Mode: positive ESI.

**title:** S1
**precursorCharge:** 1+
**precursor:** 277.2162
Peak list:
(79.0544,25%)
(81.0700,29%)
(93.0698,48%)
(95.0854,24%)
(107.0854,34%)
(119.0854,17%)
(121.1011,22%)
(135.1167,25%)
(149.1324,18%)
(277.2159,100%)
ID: The ion is C18H29O2+. Estimated probability 1.00. RT = 4.1 min.
Fragment ions: 277.2159 = C18H29O2+ (precursor) | 149.1324 = C11H17+ | 135.1167 = C10H15+ | 119.0854 = C9H11+ | 107.0854 = C8H11+ | 95.0854 = C7H11+ | 93.0698 = C7H9+ | 81.0700 = C6H9+ | 79.0544 = C6H7+

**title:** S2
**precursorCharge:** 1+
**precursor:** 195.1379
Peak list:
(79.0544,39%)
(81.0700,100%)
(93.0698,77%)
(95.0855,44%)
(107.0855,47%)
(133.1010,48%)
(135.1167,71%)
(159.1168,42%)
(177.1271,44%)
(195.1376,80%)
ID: The ion is C12H19O2+. Estimated probability 1.00. RT = 4.2 min.
Fragment ions: 195.1376 = C12H19O2+ (precursor) | 177.1271 = C12H17O+ loss of H2O | 159.1168 = C12H15+ loss of 2 H2O | 135.1167 = C10H15+ loss of C2H4O2 | 133.1010 = C10H13+ loss of C2H6O2 | 107.0855 = C8H11+ loss of C4H8O2 | 95.0855 = C7H11+ | 93.0698 = C7H9+ | 81.0700 = C6H9+ | 79.0544 = C6H7+

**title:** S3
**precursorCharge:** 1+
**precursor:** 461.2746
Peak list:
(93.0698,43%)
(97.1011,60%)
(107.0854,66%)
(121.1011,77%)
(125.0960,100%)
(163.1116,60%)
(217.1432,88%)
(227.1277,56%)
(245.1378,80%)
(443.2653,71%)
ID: Tentative composition C23H41O9+. Estimated probability 0.81. RT = 4.2 min.
Fragment ions: 443.2653 = C23H39O8+ loss of H2O | 245.1378 = C12H21O5+ | 227.1277 = C12H19O4+ | 217.1432 = C11H21O4+ | 163.1116 = C11H15O+ | 107.0854 = C8H11+ | 97.1011 = C7H13+ | 93.0698 = C7H9+

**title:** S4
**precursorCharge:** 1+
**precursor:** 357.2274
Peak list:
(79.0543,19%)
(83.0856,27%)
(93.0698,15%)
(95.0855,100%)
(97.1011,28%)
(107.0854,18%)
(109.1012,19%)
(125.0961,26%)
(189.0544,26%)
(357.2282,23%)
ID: Ion C19H33O6+, likely [M+H]+ of C19H32O6; structure open. Estimated probability 0.77. RT = 4.2 min.
Fragment ions: 357.2282 = C19H33O6+ (precursor) | 189.0544 = C11H9O3+ | 109.1012 = C8H13+ | 107.0854 = C8H11+ | 97.1011 = C7H13+ | 95.0855 = C7H11+ | 93.0698 = C7H9+ | 83.0856 = C6H11+ | 79.0543 = C6H7+

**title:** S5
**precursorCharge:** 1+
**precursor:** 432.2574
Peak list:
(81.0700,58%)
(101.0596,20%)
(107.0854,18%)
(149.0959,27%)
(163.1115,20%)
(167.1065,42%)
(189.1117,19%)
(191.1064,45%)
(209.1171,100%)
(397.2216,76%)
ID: Ion C21H38NO8+, likely [M+NH4]+ of C21H34O8; structure open. Estimated probability 0.99. RT = 4.2 min.
Fragment ions: 397.2216 = C21H33O7+ loss of H2O + NH3 | 209.1171 = C12H17O3+ | 191.1064 = C12H15O2+ | 189.1117 = C9H17O4+ | 167.1065 = C10H15O2+ | 163.1115 = C11H15O+ | 149.0959 = C10H13O+ | 107.0854 = C8H11+ | 101.0596 = C5H9O2+ | 81.0700 = C6H9+

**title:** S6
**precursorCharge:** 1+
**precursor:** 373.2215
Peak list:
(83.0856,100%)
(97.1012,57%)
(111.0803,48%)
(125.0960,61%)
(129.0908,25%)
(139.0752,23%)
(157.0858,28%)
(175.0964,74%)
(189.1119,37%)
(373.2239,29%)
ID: Tentative composition C19H33O7+. Another ion of the same compound would help confirm this. Estimated probability 0.68. RT = 4.2 min.
Fragment ions: 373.2239 = C19H33O7+ (precursor) | 189.1119 = C9H17O4+ | 175.0964 = C8H15O4+ | 157.0858 = C8H13O3+ | 139.0752 = C8H11O2+ | 129.0908 = C7H13O2+ | 111.0803 = C7H11O+ | 97.1012 = C7H13+ | 83.0856 = C6H11+

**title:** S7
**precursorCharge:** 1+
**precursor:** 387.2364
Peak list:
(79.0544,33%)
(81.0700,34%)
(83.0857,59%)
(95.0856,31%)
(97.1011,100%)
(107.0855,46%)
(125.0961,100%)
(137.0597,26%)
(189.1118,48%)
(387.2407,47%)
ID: Ion C20H35O7+, likely [M+H]+ of C20H34O7; structure open. Estimated probability 0.91. RT = 4.2 min.
Fragment ions: 387.2407 = C20H35O7+ (precursor) | 189.1118 = C9H17O4+ | 137.0597 = C8H9O2+ | 107.0855 = C8H11+ | 97.1011 = C7H13+ | 95.0856 = C7H11+ | 83.0857 = C6H11+ | 81.0700 = C6H9+ | 79.0544 = C6H7+
Ranked candidates for C20H34O7 [M+H]+: CCOC(=O)CCCCCCCC(=O)OC(=O)CCCCCCCC(=O)O (in silico): 0.14 | other: 0.86

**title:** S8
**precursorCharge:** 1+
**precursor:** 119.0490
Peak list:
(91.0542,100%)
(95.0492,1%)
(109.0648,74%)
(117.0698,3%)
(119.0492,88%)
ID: The ion is C8H7O+. Estimated probability 1.00. RT = 4.2 min.
Fragment ions: 119.0492 = C8H7O+ (precursor) | 91.0542 = C7H7+ loss of CO

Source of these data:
Organism listed for the study: Homo sapiens
Instrument: Q Exactive
Preparation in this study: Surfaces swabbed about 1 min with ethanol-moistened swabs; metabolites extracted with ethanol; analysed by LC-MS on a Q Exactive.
Material: surface swab
Setting: house
Extract: ethanol
Study: Homechem LCMS data
Repository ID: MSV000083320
